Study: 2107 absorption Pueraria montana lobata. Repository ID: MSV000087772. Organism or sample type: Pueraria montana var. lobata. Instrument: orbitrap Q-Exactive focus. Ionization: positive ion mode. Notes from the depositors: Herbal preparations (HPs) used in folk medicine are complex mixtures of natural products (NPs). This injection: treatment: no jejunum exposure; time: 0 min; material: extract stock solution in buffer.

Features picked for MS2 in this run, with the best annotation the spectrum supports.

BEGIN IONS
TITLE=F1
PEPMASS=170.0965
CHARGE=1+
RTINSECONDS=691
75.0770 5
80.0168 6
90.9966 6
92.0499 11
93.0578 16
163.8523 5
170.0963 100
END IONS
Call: Composition C12H12N+; not identified further. Likely class: Benzene and substituted derivatives. Estimated probability 1.00.
Peaks: 92.0499 C6H6N+ (loss of C6H6); 93.0578 C6H7N+•; 170.0963 precursor

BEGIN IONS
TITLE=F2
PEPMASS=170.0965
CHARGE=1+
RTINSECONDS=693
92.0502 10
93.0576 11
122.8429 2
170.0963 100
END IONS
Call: Composition C12H12N+; not identified further. Estimated probability 1.00.
Peaks: 92.0502 C6H6N+ (loss of C6H6); 93.0576 C6H7N+•; 170.0963 precursor

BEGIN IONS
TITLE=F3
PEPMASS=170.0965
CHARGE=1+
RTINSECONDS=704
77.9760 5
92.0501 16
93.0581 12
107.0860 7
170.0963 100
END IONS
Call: Composition C12H12N+; not identified further. Likely class: Benzene and substituted derivatives. Estimated probability 1.00.
Peaks: 92.0501 C6H6N+ (loss of C6H6); 93.0581 C6H7N+•; 170.0963 precursor

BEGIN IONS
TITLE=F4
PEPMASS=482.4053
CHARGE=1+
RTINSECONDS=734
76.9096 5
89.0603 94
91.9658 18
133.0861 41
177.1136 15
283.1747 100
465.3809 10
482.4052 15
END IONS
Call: C25H56NO7+; most likely C25H52O7 as [M+NH4]+. No structure assigned. Likely class: Organooxygen compounds. Estimated probability 0.92.
Peaks: 283.1747 C12H27O7+; 482.4052 precursor
Structure candidates for C25H52O7 [M+NH4]+, most likely first: CCCCCCCCCCCCCOCCOCCOCCOCCOCCOCCO 0.28; CCCCCCCCCCCC(C)OCCOCCOCCOCCOCCOCCO (in silico) 0.06; none of these 0.66

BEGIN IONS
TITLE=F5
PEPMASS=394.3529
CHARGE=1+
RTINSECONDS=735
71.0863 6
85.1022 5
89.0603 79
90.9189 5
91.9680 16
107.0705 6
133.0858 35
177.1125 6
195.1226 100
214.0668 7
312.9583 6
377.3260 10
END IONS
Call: C21H48NO5+; most likely C21H44O5 as [M+NH4]+. No structure assigned. Likely class: Organooxygen compounds. Estimated probability 0.96.
Peaks: 71.0863 C5H11+; 85.1022 C6H13+; 107.0705 C4H11O3+; 195.1226 C8H19O5+; 377.3260 C21H45O5+ (loss of NH3)
Structure candidates for C21H44O5 [M+NH4]+, most likely first: 2-[2-[2-(2-tridecoxyethoxy)ethoxy]ethoxy]ethanol, CCCCCCCCCCCCCOCCOCCOCCOCCO 0.13; 2-[2-[2-(2-tridecan-7-yloxyethoxy)ethoxy]ethoxy]ethanol, CCCCCCC(CCCCCC)OCCOCCOCCOCCO 0.06; CCCCCCCCCCCC(C)OCCOCCOCCOCCO (in silico) 0.04; none of these 0.77

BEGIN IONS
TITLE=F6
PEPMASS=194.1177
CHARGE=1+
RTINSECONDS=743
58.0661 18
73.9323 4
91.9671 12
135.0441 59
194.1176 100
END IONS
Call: C11H16NO2+; most likely C11H15NO2 as [M+H]+. No structure assigned. Estimated probability 0.93.
Peaks: 58.0661 C3H8N+; 135.0441 C8H7O2+ (loss of C3H9N); 194.1176 precursor
Structure candidates for C11H15NO2 [M+H]+, most likely first: 1,3-Benzodioxolylbutanamine, CCC(N)Cc1ccc2c(c1)OCO2 0.20; none of these 0.80

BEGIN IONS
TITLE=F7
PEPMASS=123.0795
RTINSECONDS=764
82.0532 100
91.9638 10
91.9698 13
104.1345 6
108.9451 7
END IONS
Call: No annotation.

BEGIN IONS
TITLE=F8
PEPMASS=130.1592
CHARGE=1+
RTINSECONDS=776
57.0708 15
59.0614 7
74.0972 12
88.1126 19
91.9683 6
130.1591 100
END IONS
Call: Composition C8H20N+; not identified further. Likely class: Organonitrogen compounds. Estimated probability 1.00.
Peaks: 57.0708 C4H9+ (loss of C4H11N); 74.0972 C4H12N+ (loss of C4H8); 88.1126 C5H14N+ (loss of C3H6); 130.1591 precursor

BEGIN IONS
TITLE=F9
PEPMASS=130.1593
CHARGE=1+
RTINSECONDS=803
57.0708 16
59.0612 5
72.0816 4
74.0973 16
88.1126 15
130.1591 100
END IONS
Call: Composition C8H20N+; not identified further. Likely class: Organonitrogen compounds. Estimated probability 1.00.
Peaks: 57.0708 C4H9+ (loss of C4H11N); 72.0816 C4H10N+ (loss of C4H10); 74.0973 C4H12N+ (loss of C4H8); 88.1126 C5H14N+ (loss of C3H6); 130.1591 precursor

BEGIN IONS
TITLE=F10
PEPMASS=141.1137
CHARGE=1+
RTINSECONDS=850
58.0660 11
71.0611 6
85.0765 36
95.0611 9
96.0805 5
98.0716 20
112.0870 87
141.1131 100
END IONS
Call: [M+H]+, C6H12N4, C1N2CN3CN1CN(C2)C3, Methenamine [level 2]. (Organoheterocyclic compounds > Triazinanes).
Peaks: 58.0660 C3H8N+ (loss of C3H5N3); 71.0611 C3H7N2+ (loss of C3H6N2); 85.0765 C4H9N2+ (loss of C2H4N2); 98.0716 C4H8N3+ (loss of C2H5N); 112.0870 C5H10N3+ (loss of CH3N); 141.1131 precursor

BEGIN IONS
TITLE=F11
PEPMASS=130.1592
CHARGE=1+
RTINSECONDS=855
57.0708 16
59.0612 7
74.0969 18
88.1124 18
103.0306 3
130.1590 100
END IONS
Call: Composition C8H20N+; not identified further. Likely class: Organonitrogen compounds. Estimated probability 1.00.
Peaks: 57.0708 C4H9+ (loss of C4H11N); 74.0969 C4H12N+ (loss of C4H8); 88.1124 C5H14N+ (loss of C3H6); 130.1590 precursor

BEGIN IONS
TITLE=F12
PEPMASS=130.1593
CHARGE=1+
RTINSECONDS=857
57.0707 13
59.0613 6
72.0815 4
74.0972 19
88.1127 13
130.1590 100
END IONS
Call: Composition C8H20N+; not identified further. Likely class: Organonitrogen compounds. Estimated probability 1.00.
Peaks: 57.0707 C4H9+ (loss of C4H11N); 72.0815 C4H10N+ (loss of C4H10); 74.0972 C4H12N+ (loss of C4H8); 88.1127 C5H14N+ (loss of C3H6); 130.1590 precursor

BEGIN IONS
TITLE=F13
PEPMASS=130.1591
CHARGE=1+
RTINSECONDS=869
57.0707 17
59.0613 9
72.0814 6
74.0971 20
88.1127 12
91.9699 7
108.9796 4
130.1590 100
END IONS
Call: Composition C8H20N+; not identified further. Likely class: Organonitrogen compounds. Estimated probability 1.00.
Peaks: 57.0707 C4H9+ (loss of C4H11N); 72.0814 C4H10N+ (loss of C4H10); 74.0971 C4H12N+ (loss of C4H8); 88.1127 C5H14N+ (loss of C3H6); 130.1590 precursor

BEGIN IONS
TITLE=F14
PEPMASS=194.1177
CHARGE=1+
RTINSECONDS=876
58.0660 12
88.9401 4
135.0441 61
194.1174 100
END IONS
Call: C11H16NO2+; most likely C11H15NO2 as [M+H]+. No structure assigned. Estimated probability 0.93.
Peaks: 58.0660 C3H8N+; 135.0441 C8H7O2+ (loss of C3H9N); 194.1174 precursor
Structure candidates for C11H15NO2 [M+H]+, most likely first: 1,3-Benzodioxolylbutanamine, CCC(N)Cc1ccc2c(c1)OCO2 0.09; CNC(C)Cc1cccc(C(=O)O)c1 (in silico) 0.04; none of these 0.87

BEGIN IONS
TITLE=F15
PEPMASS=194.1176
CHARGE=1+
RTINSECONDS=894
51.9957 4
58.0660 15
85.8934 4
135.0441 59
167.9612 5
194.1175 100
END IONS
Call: C11H16NO2+; most likely C11H15NO2 as [M+H]+. No structure assigned. Estimated probability 0.93.
Peaks: 58.0660 C3H8N+; 135.0441 C8H7O2+ (loss of C3H9N); 194.1175 precursor
Structure candidates for C11H15NO2 [M+H]+, most likely first: 1,3-Benzodioxolylbutanamine, CCC(N)Cc1ccc2c(c1)OCO2 0.14; none of these 0.86

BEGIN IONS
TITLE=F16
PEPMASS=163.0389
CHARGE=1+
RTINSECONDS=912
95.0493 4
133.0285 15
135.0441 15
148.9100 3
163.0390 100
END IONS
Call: C9H7O3+; most likely C9H6O3 as [M+H]+. No structure assigned. Estimated probability 0.92.
Peaks: 133.0285 C8H5O2+ (loss of CH2O); 135.0441 C8H7O2+ (loss of CO); 163.0390 precursor
Structure candidates, most likely first: 4-Methylphthalic anhydride, Cc1ccc2c(c1)C(=O)OC2=O as [M+H]+ 0.47; 3-hydroxy-4-methoxy-3H-2-benzofuran-1-one, COc1cccc2c1C(O)OC2=O as [M+H-H2O]+ 0.07; none of these 0.46

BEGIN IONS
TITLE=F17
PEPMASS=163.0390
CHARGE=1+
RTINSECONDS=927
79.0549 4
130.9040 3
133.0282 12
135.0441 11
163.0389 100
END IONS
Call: C9H7O3+; most likely C9H6O3 as [M+H]+. No structure assigned. Estimated probability 0.93.
Peaks: 79.0549 C6H7+ (loss of C3O3); 133.0282 C8H5O2+ (loss of CH2O); 135.0441 C8H7O2+ (loss of CO); 163.0389 precursor
Structure candidates for C9H6O3 [M+H]+, most likely first: 4-Methylphthalic anhydride, Cc1ccc2c(c1)C(=O)OC2=O 0.48; 1a,7b-dihydrooxireno[2,3-c]isochromen-3-one, O=C1OC2OC2c2ccccc21 0.08; none of these 0.44

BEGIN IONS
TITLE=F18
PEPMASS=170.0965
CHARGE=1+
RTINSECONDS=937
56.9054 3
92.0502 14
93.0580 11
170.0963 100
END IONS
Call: Composition C12H12N+; not identified further. Estimated probability 1.00.
Peaks: 92.0502 C6H6N+ (loss of C6H6); 93.0580 C6H7N+•; 170.0963 precursor

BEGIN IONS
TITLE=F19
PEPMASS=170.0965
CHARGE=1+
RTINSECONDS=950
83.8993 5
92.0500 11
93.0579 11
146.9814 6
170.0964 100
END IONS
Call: Composition C12H12N+; not identified further. Likely class: Benzene and substituted derivatives. Estimated probability 1.00.
Peaks: 92.0500 C6H6N+ (loss of C6H6); 93.0579 C6H7N+•; 170.0964 precursor
